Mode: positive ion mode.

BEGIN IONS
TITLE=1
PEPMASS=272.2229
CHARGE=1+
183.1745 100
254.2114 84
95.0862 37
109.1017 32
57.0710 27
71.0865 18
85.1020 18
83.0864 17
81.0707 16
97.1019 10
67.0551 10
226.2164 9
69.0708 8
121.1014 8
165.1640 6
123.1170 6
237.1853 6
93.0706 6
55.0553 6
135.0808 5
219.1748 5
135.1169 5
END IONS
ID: Composition C15H30NO3+; not identified further. Retention 72.3 min.
Peak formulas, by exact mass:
- m/z 219.1748 C15H23O+ (loss of 2 H2O + NH3)
- m/z 183.1745 C12H23O+ (loss of C3H7NO2)
- m/z 165.1640 C12H21+
- m/z 135.1169 C10H15+
- m/z 135.0808 C9H11O+
- m/z 123.1170 C9H15+
- m/z 121.1014 C9H13+
- m/z 109.1017 C8H13+
- m/z 97.1019 C7H13+
- m/z 95.0862 C7H11+
- m/z 93.0706 C7H9+
- m/z 85.1020 C6H13+
- m/z 83.0864 C6H11+
- m/z 81.0707 C6H9+
- m/z 71.0865 C5H11+
- m/z 69.0708 C5H9+
- m/z 67.0551 C5H7+
- m/z 57.0710 C4H9+
- m/z 55.0553 C4H7+

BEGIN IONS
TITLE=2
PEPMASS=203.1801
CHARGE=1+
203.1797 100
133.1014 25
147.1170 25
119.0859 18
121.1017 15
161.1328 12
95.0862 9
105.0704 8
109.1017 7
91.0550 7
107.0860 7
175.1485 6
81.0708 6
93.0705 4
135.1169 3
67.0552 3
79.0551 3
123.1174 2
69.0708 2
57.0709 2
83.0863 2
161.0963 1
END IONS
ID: Composition C15H23+; not identified further. Retention 72.8 min.
Peak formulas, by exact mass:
- m/z 203.1797 precursor
- m/z 175.1485 C13H19+ (loss of C2H4)
- m/z 161.1328 C12H17+ (loss of C3H6)
- m/z 147.1170 C11H15+ (loss of C4H8)
- m/z 135.1169 C10H15+ (loss of C5H8)
- m/z 133.1014 C10H13+ (loss of C5H10)
- m/z 123.1174 C9H15+ (loss of C6H8)
- m/z 121.1017 C9H13+ (loss of C6H10)
- m/z 119.0859 C9H11+ (loss of C6H12)
- m/z 109.1017 C8H13+ (loss of C7H10)
- m/z 107.0860 C8H11+ (loss of C7H12)
- m/z 105.0704 C8H9+ (loss of C7H14)
- m/z 95.0862 C7H11+
- m/z 93.0705 C7H9+
- m/z 91.0550 C7H7+
- m/z 83.0863 C6H11+
- m/z 81.0708 C6H9+
- m/z 79.0551 C6H7+
- m/z 69.0708 C5H9+
- m/z 67.0552 C5H7+
- m/z 57.0709 C4H9+

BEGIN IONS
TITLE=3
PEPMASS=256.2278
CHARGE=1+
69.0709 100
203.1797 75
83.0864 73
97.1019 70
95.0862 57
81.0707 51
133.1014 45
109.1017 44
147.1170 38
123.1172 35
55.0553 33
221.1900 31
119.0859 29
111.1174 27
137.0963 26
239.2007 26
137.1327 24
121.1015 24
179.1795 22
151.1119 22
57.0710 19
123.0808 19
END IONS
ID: Composition C15H30NO2+; not identified further. Retention 72.9 min.
Peak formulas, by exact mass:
- m/z 203.1797 C15H23+ (loss of 2 H2O + NH3)
- m/z 137.1327 C10H17+
- m/z 137.0963 C9H13O+
- m/z 133.1014 C10H13+
- m/z 123.1172 C9H15+
- m/z 123.0808 C8H11O+
- m/z 121.1015 C9H13+
- m/z 119.0859 C9H11+
- m/z 111.1174 C8H15+
- m/z 109.1017 C8H13+
- m/z 97.1019 C7H13+
- m/z 95.0862 C7H11+
- m/z 83.0864 C6H11+
- m/z 81.0707 C6H9+
- m/z 69.0709 C5H9+
- m/z 57.0710 C4H9+
- m/z 55.0553 C4H7+

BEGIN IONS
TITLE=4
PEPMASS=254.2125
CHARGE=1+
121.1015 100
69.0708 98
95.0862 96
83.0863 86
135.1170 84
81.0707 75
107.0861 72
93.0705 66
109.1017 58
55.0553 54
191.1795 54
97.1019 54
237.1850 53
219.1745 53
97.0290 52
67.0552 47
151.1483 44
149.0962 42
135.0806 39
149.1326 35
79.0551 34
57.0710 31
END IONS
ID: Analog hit: Protolichesterinic acid | C=C1C(=O)OC(CCCCCCCCCCCCC)C1C(=O)O | [M+NH4]+ | delta -88.0524 | -C4H8O2. 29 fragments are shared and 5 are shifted. Likely C15H24O2, observed as [M+NH4]+. The link is tentative. Retention 73.3 min.
Peak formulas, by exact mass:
- m/z 149.1326 C11H17+
- m/z 135.1170 C10H15+
- m/z 135.0806 C9H11O+
- m/z 121.1015 C9H13+
- m/z 109.1017 C8H13+
- m/z 107.0861 C8H11+
- m/z 97.1019 C7H13+
- m/z 95.0862 C7H11+
- m/z 93.0705 C7H9+
- m/z 83.0863 C6H11+
- m/z 81.0707 C6H9+
- m/z 79.0551 C6H7+
- m/z 69.0708 C5H9+
- m/z 67.0552 C5H7+
- m/z 57.0710 C4H9+
- m/z 55.0553 C4H7+

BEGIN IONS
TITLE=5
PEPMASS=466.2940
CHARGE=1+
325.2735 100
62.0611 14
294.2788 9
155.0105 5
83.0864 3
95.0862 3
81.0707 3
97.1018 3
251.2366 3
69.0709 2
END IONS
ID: Level 3: LPE 17:1 | C22H44NO7P | [M+H]+. Double-bond position and branching are not determined. Retention 74.2 min.
Peak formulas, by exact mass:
- m/z 155.0105 C3H8O5P+
- m/z 62.0611 C2H8NO+

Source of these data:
Sample origin: Streptomyces coelicolor
Mass spectrometer: Diones UltiMate 3000
Preparation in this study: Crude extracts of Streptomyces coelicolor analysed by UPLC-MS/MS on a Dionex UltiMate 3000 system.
Project: Streptomyces data August 2019
